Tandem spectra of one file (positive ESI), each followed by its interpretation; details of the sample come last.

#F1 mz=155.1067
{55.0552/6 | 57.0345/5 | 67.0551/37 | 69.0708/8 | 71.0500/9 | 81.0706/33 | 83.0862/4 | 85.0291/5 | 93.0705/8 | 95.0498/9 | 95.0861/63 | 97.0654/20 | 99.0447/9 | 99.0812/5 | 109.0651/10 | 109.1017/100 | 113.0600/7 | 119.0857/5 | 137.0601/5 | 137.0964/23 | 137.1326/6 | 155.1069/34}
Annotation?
Ion formula C9H15O2+; adduct and structure open. RT = 13.5 min.
Peak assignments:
  155.1069 C9H15O2+ precursor
  137.0964 C9H13O+ loss of H2O
  119.0857 C9H11+ loss of 2 H2O
  113.0600 C6H9O2+ loss of C3H6
  109.1017 C8H13+ loss of CH2O2
  109.0651 C7H9O+ loss of C2H6O
  99.0812 C6H11O+ loss of C3H4O
  99.0447 C5H7O2+ loss of C4H8
  97.0654 C6H9O+ loss of C3H6O
  95.0861 C7H11+ loss of C2H4O2
  95.0498 C6H7O+ loss of C3H8O
  93.0705 C7H9+ loss of C2H6O2
  85.0291 C4H5O2+ loss of C5H10
  83.0862 C6H11+ loss of C3H4O2
  81.0706 C6H9+ loss of C3H6O2
  71.0500 C4H7O+ loss of C5H8O
  69.0708 C5H9+ loss of C4H6O2
  67.0551 C5H7+ loss of C4H8O2
  57.0345 C3H5O+ loss of C6H10O
  55.0552 C4H7+

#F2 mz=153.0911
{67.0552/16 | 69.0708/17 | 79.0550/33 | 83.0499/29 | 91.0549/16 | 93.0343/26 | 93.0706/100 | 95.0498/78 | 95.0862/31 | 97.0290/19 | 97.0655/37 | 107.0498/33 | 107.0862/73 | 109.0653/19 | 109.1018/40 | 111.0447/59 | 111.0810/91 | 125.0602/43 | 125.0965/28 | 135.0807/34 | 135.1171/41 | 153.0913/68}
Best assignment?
Ion formula C9H13O2+; adduct and structure open. RT = 13.6 min.
Peak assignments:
  153.0913 C9H13O2+ precursor
  135.0807 C9H11O+ loss of H2O
  125.0965 C8H13O+ loss of CO
  125.0602 C7H9O2+ loss of C2H4
  111.0810 C7H11O+ loss of C2H2O
  111.0447 C6H7O2+ loss of C3H6
  109.1018 C8H13+ loss of CO2
  109.0653 C7H9O+ loss of C2H4O
  107.0862 C8H11+ loss of CH2O2
  107.0498 C7H7O+ loss of C2H6O
  97.0655 C6H9O+ loss of C3H4O
  97.0290 C5H5O2+ loss of C4H8
  95.0862 C7H11+ loss of C2H2O2
  95.0498 C6H7O+ loss of C3H6O
  93.0706 C7H9+ loss of C2H4O2
  93.0343 C6H5O+ loss of C3H8O
  91.0549 C7H7+ loss of C2H6O2
  83.0499 C5H7O+ loss of C4H6O
  79.0550 C6H7+ loss of C3H6O2
  69.0708 C5H9+ loss of C4H4O2
  67.0552 C5H7+ loss of C4H6O2

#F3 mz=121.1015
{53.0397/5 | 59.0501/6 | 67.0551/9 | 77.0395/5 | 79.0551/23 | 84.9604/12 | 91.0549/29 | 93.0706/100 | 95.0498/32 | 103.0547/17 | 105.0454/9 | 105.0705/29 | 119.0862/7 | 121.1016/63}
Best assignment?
Ion formula C9H13+; adduct and structure open. RT = 13.5 min.
Peak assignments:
  121.1016 C9H13+ precursor
  105.0705 C8H9+ loss of CH4
  93.0706 C7H9+ loss of C2H4
  91.0549 C7H7+ loss of C2H6
  79.0551 C6H7+ loss of C3H6
  77.0395 C6H5+ loss of C3H8
  67.0551 C5H7+ loss of C4H6
  53.0397 C4H5+ loss of C5H8
Candidates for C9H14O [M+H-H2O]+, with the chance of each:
  0.13 2-methylocta-3,5,7-trien-2-ol, C=CC=CC=CC(C)(C)O
  0.09 nona-3,5,7-trien-2-ol, CC=CC=CC=CC(C)O
  0.04 2,6-dimethylhept-5-en-3-yn-2-ol, CC(C)=CC#CC(C)(C)O
  0.74 other

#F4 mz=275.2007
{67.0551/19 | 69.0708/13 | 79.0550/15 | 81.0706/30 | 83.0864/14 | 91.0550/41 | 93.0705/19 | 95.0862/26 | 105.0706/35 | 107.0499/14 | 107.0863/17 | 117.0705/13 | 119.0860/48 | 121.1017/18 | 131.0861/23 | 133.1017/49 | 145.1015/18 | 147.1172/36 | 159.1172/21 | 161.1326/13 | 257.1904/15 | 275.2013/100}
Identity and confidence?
Ion formula C18H27O2+; adduct and structure open. May be an in-source fragment. RT = 13.6 min.
Peak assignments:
  275.2013 C18H27O2+ precursor
  257.1904 C18H25O+ loss of H2O
  161.1326 C12H17+
  159.1172 C12H15+
  147.1172 C11H15+
  145.1015 C11H13+
  133.1017 C10H13+
  131.0861 C10H11+
  121.1017 C9H13+
  119.0860 C9H11+
  117.0705 C9H9+
  107.0863 C8H11+
  107.0499 C7H7O+
  105.0706 C8H9+
  95.0862 C7H11+
  93.0705 C7H9+
  91.0550 C7H7+
  83.0864 C6H11+
  81.0706 C6H9+
  79.0550 C6H7+
  69.0708 C5H9+
  67.0551 C5H7+

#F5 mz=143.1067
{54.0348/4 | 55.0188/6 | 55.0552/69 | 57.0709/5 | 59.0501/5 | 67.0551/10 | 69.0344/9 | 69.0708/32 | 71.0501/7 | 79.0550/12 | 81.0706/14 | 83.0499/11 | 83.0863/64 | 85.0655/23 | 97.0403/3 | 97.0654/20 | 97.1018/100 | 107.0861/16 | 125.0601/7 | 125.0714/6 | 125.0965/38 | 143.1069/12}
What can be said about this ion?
Ion C8H15O2+, likely [M+H]+ of C8H14O2; structure open. RT = 13.6 min.
Peak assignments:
  143.1069 C8H15O2+ precursor
  125.0965 C8H13O+ loss of H2O
  107.0861 C8H11+ loss of 2 H2O
  97.1018 C7H13+ loss of CH2O2
  97.0654 C6H9O+ loss of C2H6O
  85.0655 C5H9O+ loss of C3H6O
  83.0863 C6H11+ loss of C2H4O2
  83.0499 C5H7O+ loss of C3H8O
  81.0706 C6H9+ loss of C2H6O2
  79.0550 C6H7+ loss of C2H8O2
  71.0501 C4H7O+ loss of C4H8O
  69.0708 C5H9+ loss of C3H6O2
  69.0344 C4H5O+ loss of C4H10O
  67.0551 C5H7+ loss of C3H8O2
  59.0501 C3H7O+ loss of C5H8O
  57.0709 C4H9+ loss of C4H6O2
  55.0552 C4H7+ loss of C4H8O2
  55.0188 C3H3O+ loss of C5H12O

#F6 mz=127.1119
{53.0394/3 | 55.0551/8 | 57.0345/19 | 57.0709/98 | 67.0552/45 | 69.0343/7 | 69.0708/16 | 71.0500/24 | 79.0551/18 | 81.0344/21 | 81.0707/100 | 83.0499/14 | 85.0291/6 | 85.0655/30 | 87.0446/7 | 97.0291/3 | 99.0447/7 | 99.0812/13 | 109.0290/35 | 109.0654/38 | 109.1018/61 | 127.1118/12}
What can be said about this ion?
Ion formula C8H15O+; adduct and structure open. May be an in-source fragment. RT = 13.6 min.
Peak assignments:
  127.1118 C8H15O+ precursor
  109.1018 C8H13+ loss of H2O
  99.0812 C6H11O+ loss of C2H4
  85.0655 C5H9O+ loss of C3H6
  83.0499 C5H7O+ loss of C3H8
  81.0707 C6H9+ loss of C2H6O
  79.0551 C6H7+ loss of C2H8O
  71.0500 C4H7O+ loss of C4H8
  69.0708 C5H9+ loss of C3H6O
  69.0343 C4H5O+ loss of C4H10
  67.0552 C5H7+ loss of C3H8O
  57.0709 C4H9+ loss of C4H6O
  57.0345 C3H5O+ loss of C5H10
  55.0551 C4H7+ loss of C4H8O

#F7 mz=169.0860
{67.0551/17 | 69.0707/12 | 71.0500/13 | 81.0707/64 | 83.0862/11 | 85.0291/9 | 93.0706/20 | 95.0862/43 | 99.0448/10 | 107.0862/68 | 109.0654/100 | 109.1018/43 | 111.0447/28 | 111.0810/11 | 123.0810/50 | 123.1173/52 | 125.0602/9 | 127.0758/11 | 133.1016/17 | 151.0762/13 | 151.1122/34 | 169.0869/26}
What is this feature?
Ion formula C9H13O3+; adduct and structure open. RT = 13.6 min.
Peak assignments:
  169.0869 C9H13O3+ precursor
  151.0762 C9H11O2+ loss of H2O
  127.0758 C7H11O2+ loss of C2H2O
  125.0602 C7H9O2+ loss of C2H4O
  123.0810 C8H11O+ loss of CH2O2
  111.0810 C7H11O+ loss of C2H2O2
  111.0447 C6H7O2+ loss of C3H6O
  109.0654 C7H9O+ loss of C2H4O2
  107.0862 C8H11+ loss of CH2O3
  99.0448 C5H7O2+ loss of C4H6O
  95.0862 C7H11+ loss of C2H2O3
  93.0706 C7H9+ loss of C2H4O3
  85.0291 C4H5O2+ loss of C5H8O
  83.0862 C6H11+ loss of C3H2O3
  81.0707 C6H9+ loss of C3H4O3
  71.0500 C4H7O+ loss of C5H6O2
  69.0707 C5H9+
  67.0551 C5H7+

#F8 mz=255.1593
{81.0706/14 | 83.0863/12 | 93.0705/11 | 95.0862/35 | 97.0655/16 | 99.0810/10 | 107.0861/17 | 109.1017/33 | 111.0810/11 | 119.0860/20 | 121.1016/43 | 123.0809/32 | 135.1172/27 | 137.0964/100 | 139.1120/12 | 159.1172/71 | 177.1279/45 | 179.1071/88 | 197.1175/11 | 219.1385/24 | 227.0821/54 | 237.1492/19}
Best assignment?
Ion formula C14H23O4+; adduct and structure open. RT = 13.5 min.
Peak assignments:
  237.1492 C14H21O3+ loss of H2O
  219.1385 C14H19O2+ loss of 2 H2O
  197.1175 C11H17O3+ loss of C3H6O
  179.1071 C11H15O2+ loss of C3H8O2
  177.1279 C12H17O+ loss of C2H6O3
  159.1172 C12H15+ loss of C2H8O4
  139.1120 C9H15O+
  137.0964 C9H13O+
  135.1172 C10H15+
  123.0809 C8H11O+
  121.1016 C9H13+
  119.0860 C9H11+
  111.0810 C7H11O+
  109.1017 C8H13+
  107.0861 C8H11+
  99.0810 C6H11O+
  97.0655 C6H9O+
  95.0862 C7H11+
  93.0705 C7H9+
  83.0863 C6H11+
  81.0706 C6H9+

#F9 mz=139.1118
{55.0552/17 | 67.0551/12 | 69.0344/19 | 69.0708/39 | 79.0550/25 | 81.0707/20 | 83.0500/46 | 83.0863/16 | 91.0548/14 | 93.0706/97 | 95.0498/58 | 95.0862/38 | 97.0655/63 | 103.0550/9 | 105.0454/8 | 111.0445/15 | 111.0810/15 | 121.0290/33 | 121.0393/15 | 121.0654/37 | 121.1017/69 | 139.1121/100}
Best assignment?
Ion formula C9H15O+; adduct and structure open. RT = 13.5 min.
Peak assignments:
  139.1121 C9H15O+ precursor
  121.1017 C9H13+ loss of H2O
  111.0810 C7H11O+ loss of C2H4
  97.0655 C6H9O+ loss of C3H6
  95.0862 C7H11+ loss of C2H4O
  95.0498 C6H7O+ loss of C3H8
  93.0706 C7H9+ loss of C2H6O
  91.0548 C7H7+ loss of C2H8O
  83.0863 C6H11+ loss of C3H4O
  83.0500 C5H7O+ loss of C4H8
  81.0707 C6H9+ loss of C3H6O
  79.0550 C6H7+ loss of C3H8O
  69.0708 C5H9+ loss of C4H6O
  69.0344 C4H5O+ loss of C5H10
  67.0551 C5H7+ loss of C4H8O
  55.0552 C4H7+ loss of C5H8O

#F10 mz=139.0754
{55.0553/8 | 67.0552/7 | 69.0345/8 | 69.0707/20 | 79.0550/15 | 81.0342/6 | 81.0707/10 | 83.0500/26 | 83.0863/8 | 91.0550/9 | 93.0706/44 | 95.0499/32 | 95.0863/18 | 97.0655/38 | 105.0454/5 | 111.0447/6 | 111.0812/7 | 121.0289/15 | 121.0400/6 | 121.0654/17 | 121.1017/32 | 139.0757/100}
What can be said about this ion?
Ion formula C8H11O2+; adduct and structure open. RT = 13.6 min.
Peak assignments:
  139.0757 C8H11O2+ precursor
  121.0654 C8H9O+ loss of H2O
  111.0812 C7H11O+ loss of CO
  111.0447 C6H7O2+ loss of C2H4
  97.0655 C6H9O+ loss of C2H2O
  95.0863 C7H11+ loss of CO2
  95.0499 C6H7O+ loss of C2H4O
  93.0706 C7H9+ loss of CH2O2
  91.0550 C7H7+ loss of CH4O2
  83.0863 C6H11+ loss of C2O2
  83.0500 C5H7O+ loss of C3H4O
  81.0707 C6H9+ loss of C2H2O2
  81.0342 C5H5O+ loss of C3H6O
  79.0550 C6H7+ loss of C2H4O2
  69.0707 C5H9+ loss of C3H2O2
  69.0345 C4H5O+ loss of C4H6O
  67.0552 C5H7+ loss of C3H4O2
  55.0553 C4H7+ loss of C4H4O2

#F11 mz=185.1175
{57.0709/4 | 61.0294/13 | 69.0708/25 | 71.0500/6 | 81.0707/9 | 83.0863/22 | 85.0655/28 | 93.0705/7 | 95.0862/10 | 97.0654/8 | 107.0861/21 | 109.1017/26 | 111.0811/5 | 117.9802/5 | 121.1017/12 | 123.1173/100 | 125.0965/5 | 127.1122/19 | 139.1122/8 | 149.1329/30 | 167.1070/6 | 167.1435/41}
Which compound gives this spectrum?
Ion formula C10H17O3+; adduct and structure open. RT = 13.5 min.
Peak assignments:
  167.1070 C10H15O2+ loss of H2O
  139.1122 C9H15O+ loss of CH2O2
  127.1122 C8H15O+ loss of C2H2O2
  125.0965 C8H13O+ loss of C2H4O2
  123.1173 C9H15+ loss of CH2O3
  121.1017 C9H13+ loss of CH2O2 + H2O
  111.0811 C7H11O+ loss of C3H6O2
  109.1017 C8H13+ loss of C2H4O3
  107.0861 C8H11+ loss of C2H6O3
  97.0654 C6H9O+ loss of C4H8O2
  95.0862 C7H11+ loss of C3H6O3
  93.0705 C7H9+ loss of C3H8O3
  85.0655 C5H9O+
  83.0863 C6H11+
  81.0707 C6H9+
  71.0500 C4H7O+
  69.0708 C5H9+
  61.0294 C2H5O2+
  57.0709 C4H9+

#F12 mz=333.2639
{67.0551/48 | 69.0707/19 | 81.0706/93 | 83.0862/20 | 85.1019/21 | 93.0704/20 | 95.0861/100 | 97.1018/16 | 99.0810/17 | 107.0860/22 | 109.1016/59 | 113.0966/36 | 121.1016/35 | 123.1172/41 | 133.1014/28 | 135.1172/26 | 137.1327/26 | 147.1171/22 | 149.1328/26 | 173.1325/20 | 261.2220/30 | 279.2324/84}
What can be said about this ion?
Ion C18H37O5+, likely [M+H]+ of C18H36O5; structure open. RT = 13.6 min.
Peak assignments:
  279.2324 C18H31O2+ loss of 3 H2O
  261.2220 C18H29O+ loss of H8O4
  173.1325 C13H17+
  149.1328 C11H17+
  147.1171 C11H15+
  137.1327 C10H17+
  135.1172 C10H15+
  133.1014 C10H13+
  123.1172 C9H15+
  121.1016 C9H13+
  113.0966 C7H13O+
  109.1016 C8H13+
  107.0860 C8H11+
  99.0810 C6H11O+
  97.1018 C7H13+
  95.0861 C7H11+
  93.0704 C7H9+
  85.1019 C6H13+
  83.0862 C6H11+
  81.0706 C6H9+
  69.0707 C5H9+
  67.0551 C5H7+
Candidates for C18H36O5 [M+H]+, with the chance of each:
  0.05 CCCCCC(O)C(O)CC(O)CCCCCCCCC(=O)O (in silico)
  0.04 9,10,13-trihydroxystearic acid, CCCCCC(O)CCC(O)C(O)CCCCCCCC(=O)O
  0.03 9,12,13-trihydroxyoctadecanoic acid, CCCCCC(O)C(O)CCC(O)CCCCCCCC(=O)O (in silico)
  0.88 other

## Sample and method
Organism: Mus musculus
Mass spectrometer: Q-Exactive
Study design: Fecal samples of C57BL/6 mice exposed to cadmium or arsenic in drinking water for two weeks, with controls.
Sample metadata: strain: C57BL/6; method: nanoLC Q-Exactive positive DDA; material: feces; medium: drinking water; time: 2 weeks exposure
Data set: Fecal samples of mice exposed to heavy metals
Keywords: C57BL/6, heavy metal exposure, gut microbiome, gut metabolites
